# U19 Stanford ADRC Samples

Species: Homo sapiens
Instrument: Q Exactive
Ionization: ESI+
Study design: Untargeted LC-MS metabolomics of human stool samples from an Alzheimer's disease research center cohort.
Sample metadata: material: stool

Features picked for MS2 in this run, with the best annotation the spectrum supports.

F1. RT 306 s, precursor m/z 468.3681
(81.0701, 7) (C6H9+) | (83.0858, 6) | (93.0699, 4) (C7H9+) | (95.0856, 8) (C7H11+) | (97.1012, 7) (C7H13+) | (105.0701, 4) (C8H9+) | (107.0858, 5) (C8H11+) | (109.1014, 6) (C8H13+) | (121.1015, 4) (C9H13+) | (123.1172, 4) (C9H15+) | (133.0863, 4) | (133.1017, 5) (C10H13+) | (135.1172, 5) (C10H15+) | (145.1016, 13) (C11H13+) | (159.1172, 11) (C12H15+) | (173.1330, 4) (C13H17+) | (199.1482, 5) (C15H19+) | (213.1643, 8) (C16H21+) | (215.1798, 5) (C16H23+) | (227.1795, 6) (C17H23+) | (241.1944, 4) | (253.1955, 7) (C19H25+) | (255.2108, 4) (C19H27+) | (379.2995, 4) (C27H39O+ (H11NO4 lost)) | (397.3103, 100) (C27H41O2+ (H9NO3 lost)) | (398.3144, 23) | (415.3209, 31) (C27H43O3+ (2 H2O + NH3 lost)) | (416.3228, 10)
ID: Level 3: C27H46O5 | [M+NH4]+ | trihydroxycholestanoic acid or isomer | CC(CCCC(C)C1CCC2C3C(O)CC4CC(O)CCC4(C)C3CC(O)C12C)C(=O)O. Compound class: Lipids and lipid-like molecules > Steroids and steroid derivatives.

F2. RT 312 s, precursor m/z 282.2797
(55.0547, 14) (C4H7+) | (57.0704, 13) (C4H9+) | (59.9993, 6) | (60.0449, 20) (C2H6NO+) | (69.0702, 37) (C5H9+) | (71.0860, 7) (C5H11+) | (81.0702, 15) (C6H9+) | (83.0857, 36) (C6H11+ (C12H25NO lost)) | (89.0598, 15) | (91.8913, 11) | (95.0856, 15) (C7H11+ (C11H25NO lost)) | (97.1013, 15) (C7H13+ (C11H23NO lost)) | (109.1015, 7) (C8H13+ (C10H23NO lost)) | (111.1171, 14) (C8H15+ (C10H21NO lost)) | (123.0807, 7) (C8H11O+ (C10H25N lost)) | (123.1169, 7) (C9H15+ (C9H21NO lost)) | (124.0758, 7) | (133.0865, 9) | (185.8965, 6) | (223.0809, 7) | (225.1030, 8) | (240.2682, 31) (C16H34N+ (C2H2O lost)) | (251.0289, 7) | (261.1155, 7) | (276.1136, 6) | (282.2794, 100) (C18H36NO+ (precursor))
ID: Ion formula C18H36NO+; adduct and structure open.
Chance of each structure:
- CCCCCCC=CCCCCCCCCNC(C)=O as [M+H]+ (in silico) (0.08)
- N-[(2S,3R)-3-hydroxyhexadecan-2-yl]acetamide, CCCCCCCCCCCCCC(O)C(C)NC(C)=O as [M+H-H2O]+ (0.04)
- something else (0.88)

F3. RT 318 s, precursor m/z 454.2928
(57.0703, 11) (C4H9+) | (62.0605, 25) (C2H8NO+) | (69.0702, 8) (C5H9+) | (71.0858, 8) (C5H11+) | (81.0701, 11) (C6H9+) | (83.0857, 7) (C6H11+) | (85.1014, 7) (C6H13+) | (89.0597, 19) (C4H9O2+) | (90.9769, 9) | (91.8904, 12) | (91.8929, 8) | (95.0855, 11) (C7H11+) | (97.1014, 11) (C7H13+) | (109.1015, 10) (C8H13+) | (116.0343, 7) (C4H6NO3+) | (121.0453, 7) | (133.0863, 9) (C6H13O3+) | (135.1171, 7) (C10H15+) | (155.0111, 9) (C3H8O5P+) | (159.1164, 7) (C12H15+) | (176.0557, 14) | (239.1489, 7) | (260.1008, 6) | (282.2797, 18) (C18H36NO+ (C3H9O6P lost)) | (313.2737, 100) (C19H37O3+ (C2H8NO4P lost)) | (314.2777, 27) | (383.3317, 9) | (393.2380, 9)
ID: Lipid: LPE 16:0 (C21H44NO7P, [M+H]+).

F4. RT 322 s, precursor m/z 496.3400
(57.0704, 2) | (60.0812, 6) (C3H10N+) | (71.0858, 2) | (81.0701, 3) | (86.0966, 20) (C5H12N+) | (89.0598, 3) | (95.0858, 2) | (104.1071, 94) (C5H14NO+) | (105.1106, 6) | (109.1015, 4) (C8H13+) | (123.1170, 3) | (125.0002, 6) (C2H6O4P+) | (149.0966, 3) | (165.0912, 10) (C10H13O2+) | (184.0738, 100) (C5H15NO4P+) | (185.0773, 5) | (345.0960, 2) | (478.3318, 5) (C24H49NO6P+ (H2O lost)) | (496.3403, 7) (C24H51NO7P+ (precursor))
ID: Fragments are those of a lysophosphatidylcholine. Mass fits LPC 16:0, C24H50NO7P, as [M+H]+.

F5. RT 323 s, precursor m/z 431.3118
(57.0703, 4) | (59.0496, 5) (C3H7O+) | (60.0448, 14) (C2H6NO+) | (69.0702, 4) | (81.0700, 5) (C6H9+) | (88.0394, 5) (C3H6NO2+) | (90.9767, 8) | (95.0855, 4) | (97.1013, 5) (C7H13+) | (106.0500, 54) (C3H8NO3+) | (116.0344, 13) (C4H6NO3+) | (119.0858, 17) (C9H11+) | (121.1015, 4) | (135.0807, 8) (C9H11O+) | (145.0610, 100) (C5H9N2O3+) | (146.0643, 6) | (163.0715, 8) (C5H11N2O4+) | (187.0713, 4) (C7H11N2O4+) | (226.9515, 4) | (233.2265, 4) (C17H29+ (C5H14N2O6 lost)) | (280.2636, 16) (C18H34NO+ (C4H9NO5 lost)) | (298.2743, 19) (C18H36NO2+ (C4H7NO4 lost)) | (299.2780, 5) | (326.2691, 27) (C19H36NO3+ (C3H7NO3 lost)) | (327.2728, 6) | (395.2905, 9) (C22H39N2O4+ (2 H2O lost)) | (413.3011, 17) (C22H41N2O5+ (H2O lost)) | (414.3040, 5)
ID: Ion C22H43N2O6+, likely [M+H]+ of C22H42N2O6; structure open. Class: Carboxylic acids and derivatives.
Chance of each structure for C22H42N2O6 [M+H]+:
- N-3-hydroxy-13-methyl-hexadecanoyl glycyl-serine, CC(C)CCCCCCCCCCCC(O)CC(=O)NCC(=O)NC(CO)C(=O)O (0.30)
- CCCCCCCCCCCCCCC(O)CC(=O)NCC(=O)NC(CO)C(=O)O (in silico) (0.03)
- CCCC(C)CCCCCCCCCC(O)CC(=O)NCC(=O)NC(CO)C(=O)O (0.03)
- something else (0.64)

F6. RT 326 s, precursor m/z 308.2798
(57.0704, 20) (C4H9+) | (69.0702, 5) (C5H9+) | (71.0859, 19) (C5H11+) | (73.0650, 3) | (74.0967, 3) | (81.0702, 3) | (83.0857, 8) (C6H11+) | (85.1013, 21) (C6H13+) | (88.0875, 3) | (89.0598, 100) | (90.0631, 4) | (90.9766, 7) | (93.0699, 5) (C7H9+) | (95.0856, 7) (C7H11+) | (105.0700, 4) | (107.0704, 4) | (109.1012, 4) (C8H13+ (C8H25NO4 lost)) | (111.1170, 3) | (121.1013, 4) | (123.0805, 3) | (133.0862, 22) | (135.0809, 3) | (151.0967, 61) (C6H15O4+ (C10H23N lost)) | (152.1003, 6) | (225.0763, 4) | (270.1184, 3) | (275.0921, 6) | (291.2533, 13) (C16H35O4+ (NH3 lost))
ID: Ion C16H38NO4+, likely [M+NH4]+ of C16H34O4; structure open. Class: Organooxygen compounds.
Chance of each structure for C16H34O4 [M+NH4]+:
- 2-[2-(2-decoxyethoxy)ethoxy]ethanol, CCCCCCCCCCOCCOCCOCCO (0.49)
- 2-[2-[2-(8-methylnonoxy)ethoxy]ethoxy]ethanol, CC(C)CCCCCCCOCCOCCOCCO (0.14)
- 2-[2-[2-(3-methylnonoxy)ethoxy]ethoxy]ethanol, CCCCCCC(C)CCOCCOCCOCCO (0.06)
- 2-[2-[2-(7-methylnonoxy)ethoxy]ethoxy]ethanol, CCC(C)CCCCCCOCCOCCOCCO (0.04)
- something else (0.27)

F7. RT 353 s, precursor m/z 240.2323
(57.0705, 4) (C4H9+ (C11H21NO lost)) | (69.0702, 11) (C5H9+ (C10H21NO lost)) | (71.0858, 3) (C5H11+ (C10H19NO lost)) | (73.0287, 4) | (73.0399, 4) | (83.0857, 9) (C6H11+ (C9H19NO lost)) | (86.0966, 9) (C5H12N+ (C10H18O lost)) | (89.0598, 7) | (91.0544, 3) (C7H7+ (C8H23NO lost)) | (91.8928, 5) | (93.0700, 3) (C7H9+ (C8H21NO lost)) | (95.0857, 3) (C7H11+ (C8H19NO lost)) | (97.1014, 5) (C7H13+ (C8H17NO lost)) | (100.1124, 3) (C6H14N+ (C9H16O lost)) | (105.0280, 3) | (107.0857, 3) (C8H11+ (C7H19NO lost)) | (109.0649, 4) (C7H9O+ (C8H21N lost)) | (111.1172, 3) (C8H15+ (C7H15NO lost)) | (121.1014, 3) (C9H13+ (C6H17NO lost)) | (123.0806, 3) (C8H11O+ (C7H19N lost)) | (123.1172, 3) (C9H15+ (C6H15NO lost)) | (133.0862, 3) | (137.0602, 3) | (147.0681, 3) | (181.0497, 5) | (195.1239, 3) | (198.2222, 6) (C13H28N+ (C2H2O lost)) | (240.2325, 100) (C15H30NO+ (precursor))
ID: Ion formula C15H30NO+; adduct and structure open.
Chance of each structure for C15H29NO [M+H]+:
- azacyclohexadecan-2-one, O=C1CCCCCCCCCCCCCCN1 (0.33)
- something else (0.67)

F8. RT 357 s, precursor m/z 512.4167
(57.0704, 5) (C4H9+) | (71.0859, 4) (C5H11+) | (85.1013, 3) | (87.0443, 4) | (89.0599, 100) (C4H9O2+) | (90.0632, 4) | (133.0863, 63) (C6H13O3+) | (134.0896, 4) | (177.1125, 13) (C8H17O4+) | (221.1388, 3) | (239.1491, 3) | (283.1754, 2) | (327.2017, 29) (C14H31O8+ (C12H27N lost)) | (328.2053, 5)
ID: Ion C26H58NO8+, likely [M+NH4]+ of C26H54O8; structure open. Class: Organooxygen compounds.
Chance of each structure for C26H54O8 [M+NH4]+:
- Dodecylheptaglycol, CCCCCCCCCCCCOCCOCCOCCOCCOCCOCCOCCO (0.30)
- CCCCCCCCCCC(C)OCCOCCOCCOCCOCCOCCOCCO (in silico) (0.05)
- something else (0.65)
